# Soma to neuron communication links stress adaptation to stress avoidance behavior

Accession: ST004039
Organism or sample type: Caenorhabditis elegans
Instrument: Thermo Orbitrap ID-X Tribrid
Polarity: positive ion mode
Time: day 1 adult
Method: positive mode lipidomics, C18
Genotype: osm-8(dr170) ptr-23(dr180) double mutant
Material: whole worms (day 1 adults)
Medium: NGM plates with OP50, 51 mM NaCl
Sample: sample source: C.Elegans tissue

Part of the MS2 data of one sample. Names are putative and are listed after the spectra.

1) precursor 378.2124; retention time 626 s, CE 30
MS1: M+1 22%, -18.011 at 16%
peak_list = {55.0542: (30, "C4H7+"), 57.0334: (59, "C3H5O+"), 59.0491: (32, "C3H7O+"), 69.0700: (15, "C5H9+"), 71.0491: (38, "C4H7O+"), 73.0648: (28, "C4H9O+"), 74.0962: 22, 83.0489: (13, "C5H7O+"), 85.0283: (14, "C4H5O2+"), 85.0647: (36, "C5H9O+"), 87.0438: (22, "C4H7O2+"), 88.1119: 31, 95.0490: (16, "C6H7O+"), 95.0855: (23, "C7H11+"), 97.0646: (95, "C6H9O+"), 99.0438: (100, "C5H7O2+"), 101.0594: (36, "C5H9O2+"), 109.0647: (18, "C7H9O+"), 109.1011: (18, "C8H13+"), 111.0438: (13, "C6H7O2+"), 111.0803: (30, "C7H11O+"), 113.0597: (53, "C6H9O2+"), 115.0753: (35, "C6H11O2+"), 123.0803: (50, "C8H11O+"), 131.0706: (27, "C6H11O3+"), 137.0961: (13, "C9H13O+"), 141.0910: (32, "C8H13O2+"), 142.0982: 24}
2) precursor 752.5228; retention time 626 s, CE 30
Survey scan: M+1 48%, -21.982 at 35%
peak_list = {93.0701: (6, "C7H9+"), 95.0852: (13, "C7H11+"), 104.8690: 7, 119.0861: (7, "C9H11+"), 121.1007: (7, "C9H13+"), 139.0522: (6, "C4H12O3P+"), 217.8799: 7, 373.8441: 6, 459.1956: 6, 611.5040: (100, "C40H67O4+"), 611.6169: 11, 612.5112: (7, "C36H71NO4P+")}
3) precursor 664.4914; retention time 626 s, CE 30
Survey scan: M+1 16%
peak_list = {123.1163: (9, "C9H15+"), 312.6629: 7, 324.6738: 7, 405.0569: 8, 482.6943: 8, 523.4738: 100, 527.0661: 7, 598.5044: 8}
4) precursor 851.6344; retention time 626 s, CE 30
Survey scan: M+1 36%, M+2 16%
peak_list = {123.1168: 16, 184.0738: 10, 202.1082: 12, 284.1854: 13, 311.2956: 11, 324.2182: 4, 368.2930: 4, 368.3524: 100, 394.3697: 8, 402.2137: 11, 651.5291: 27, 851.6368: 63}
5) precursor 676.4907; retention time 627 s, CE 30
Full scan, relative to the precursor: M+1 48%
peak_list = {81.0701: (4, "C6H9+"), 95.0856: (6, "C7H11+"), 109.1011: (8, "C8H13+"), 111.1166: (4, "C8H15+"), 211.2058: (6, "C14H27O+"), 535.4724: (100, "C34H63O4+"), 536.4794: (7, "C30H67NO4P+")}
6) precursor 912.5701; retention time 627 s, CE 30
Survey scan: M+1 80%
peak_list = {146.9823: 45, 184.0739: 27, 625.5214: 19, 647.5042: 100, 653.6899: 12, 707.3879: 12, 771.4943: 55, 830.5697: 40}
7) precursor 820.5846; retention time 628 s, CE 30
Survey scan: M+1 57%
peak_list = {184.0734: (100, "C5H15NO4P+")}
8) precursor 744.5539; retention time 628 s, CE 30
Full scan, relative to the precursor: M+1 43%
peak_list = {184.0732: (100, "C5H15NO4P+")}
9) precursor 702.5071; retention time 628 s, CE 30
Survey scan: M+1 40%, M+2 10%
peak_list = {81.0700: (4, "C6H9+"), 89.0596: 9, 95.0854: (15, "C7H11+"), 109.1017: (6, "C8H13+"), 123.1161: (5, "C9H15+"), 133.0857: 8, 184.0736: (6, "C5H15NO4P+"), 337.8474: 4, 503.3078: 4, 561.4869: (100, "C36H65O4+"), 562.4930: 8}
10) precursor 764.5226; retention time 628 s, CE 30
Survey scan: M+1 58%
peak_list = {81.0697: (16, "C6H9+"), 91.0540: (17, "C7H7+"), 95.0853: (20, "C7H11+"), 109.1013: (21, "C8H13+"), 117.0700: (14, "C9H9+"), 121.1010: (13, "C9H13+"), 123.1168: (16, "C9H15+"), 131.0863: (18, "C10H11+"), 184.0740: 45, 200.1517: 11, 210.9676: 14, 265.2528: (14, "C18H33O+"), 339.2895: (77, "C21H39O3+"), 359.7303: 11, 623.5030: (100, "C41H67O4+")}
11) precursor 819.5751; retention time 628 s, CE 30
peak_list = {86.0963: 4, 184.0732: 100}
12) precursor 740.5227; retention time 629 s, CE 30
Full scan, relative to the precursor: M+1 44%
peak_list = {81.0698: (7, "C6H9+"), 93.0699: (5, "C7H9+"), 95.0852: (11, "C7H11+"), 97.1007: (4, "C7H13+"), 109.1010: (5, "C8H13+"), 121.1014: (7, "C9H13+"), 135.1169: (9, "C10H15+"), 184.0737: (6, "C5H15NO4P+"), 265.2525: (7, "C18H33O+"), 599.5033: (100, "C39H67O4+"), 600.5081: 7}
13) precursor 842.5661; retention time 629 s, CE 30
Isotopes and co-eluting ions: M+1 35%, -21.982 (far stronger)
peak_list = {146.9818: (55, "C2H5NaO4P+"), 184.0733: 15, 637.5243: 8, 659.4997: 100, 660.5089: 11, 783.4966: 24, 784.4853: (5, "C43H72NNaO8P+"), 842.5712: (14, "C47H82NNaO8P+ (precursor)")}
14) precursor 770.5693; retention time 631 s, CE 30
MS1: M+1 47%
peak_list = {184.0734: (100, "C5H15NO4P+")}
15) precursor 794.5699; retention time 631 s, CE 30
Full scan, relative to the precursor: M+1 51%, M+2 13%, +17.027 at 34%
peak_list = {184.0733: (100, "C5H15NO4P+")}
16) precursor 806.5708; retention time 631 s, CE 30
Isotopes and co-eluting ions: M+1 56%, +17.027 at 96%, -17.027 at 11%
peak_list = {86.0963: (4, "C5H12N+"), 184.0732: (100, "C5H15NO4P+")}
17) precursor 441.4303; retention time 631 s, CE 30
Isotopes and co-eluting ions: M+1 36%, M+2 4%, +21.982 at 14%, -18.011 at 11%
peak_list = {57.0699: (49, "C4H9+"), 69.0698: (35, "C5H9+"), 71.0855: (37, "C5H11+"), 83.0855: (55, "C6H11+"), 85.1013: (48, "C6H13+"), 97.1012: (100, "C7H13+"), 111.1166: (69, "C8H15+"), 125.1325: (34, "C9H17+"), 171.9812: 11, 222.8074: 11, 339.0453: 11, 429.2338: 10}
18) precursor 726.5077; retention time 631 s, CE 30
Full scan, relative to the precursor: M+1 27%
peak_list = {90.9044: 23, 126.8263: 25, 229.0567: 21, 313.2722: 27, 335.8180: 24, 585.4880: (100, "C38H65O4+"), 631.8675: 23}
19) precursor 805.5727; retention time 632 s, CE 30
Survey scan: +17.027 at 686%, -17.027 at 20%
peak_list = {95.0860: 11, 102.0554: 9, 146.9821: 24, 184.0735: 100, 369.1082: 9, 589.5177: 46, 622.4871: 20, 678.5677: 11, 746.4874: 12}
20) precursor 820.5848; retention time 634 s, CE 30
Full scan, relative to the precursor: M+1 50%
peak_list = {184.0734: (100, "C5H15NO4P+")}

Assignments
1 (378.2124): Ion formula C17H32NO8+; adduct and structure open.
2 (752.5228): phosphatidylethanolamine; PE 37:5; C42H74NO8P; [M+H]+.
3 (664.4914): phosphatidylethanolamine; PE 30:0; C35H70NO8P; [M+H]+.
4 (851.6344): No confident match or formula.
5 (676.4907): Lipid: PE 31:1 (C36H70NO8P, [M+H]+).
6 (912.5701): Unknown.
7 (820.5846): Ion C47H83NO8P+, likely [M+H]+ of C47H82NO8P; structure open. Class: Glycerophospholipids.
8 (744.5539): Ion C41H79NO8P+, likely [M+H]+ of C41H78NO8P; structure open. Class: Glycerophospholipids. (p = 1.00)
9 (702.5071): Ion formula C38H73NO8P+; adduct and structure open.
10 (764.5226): Ion formula C43H75NO8P+; adduct and structure open. Class: Glycerophospholipids.
11 (819.5751): Unknown.
12 (740.5227): Ion formula C41H75NO8P+; adduct and structure open. Class: Glycerophospholipids. (p = 1.00)
13 (842.5661): Ion C47H82NNaO8P+, likely [M+Na]+ of C47H82NO8P; structure open. Class: Glycerophospholipids.
14 (770.5693): Ion formula C43H81NO8P+; adduct and structure open. Class: Glycerophospholipids. (p = 0.99)
15 (794.5699): Ion formula C45H81NO8P+; adduct and structure open. Class: Glycerophospholipids. (p = 0.99)
16 (806.5708): [M+H]+ of PC 38:6, C46H80NO8P (rule-based lipid annotation).
17 (441.4303): Ion formula C28H57O3+; adduct and structure open. (p = 0.97)
18 (726.5077): Level 3: PE 35:4 | C40H72NO8P | [M+H]+.
19 (805.5727): Unknown.
20 (820.5848): Ion C47H83NO8P+, likely [M+H]+ of C47H82NO8P; structure open. (p = 0.96)
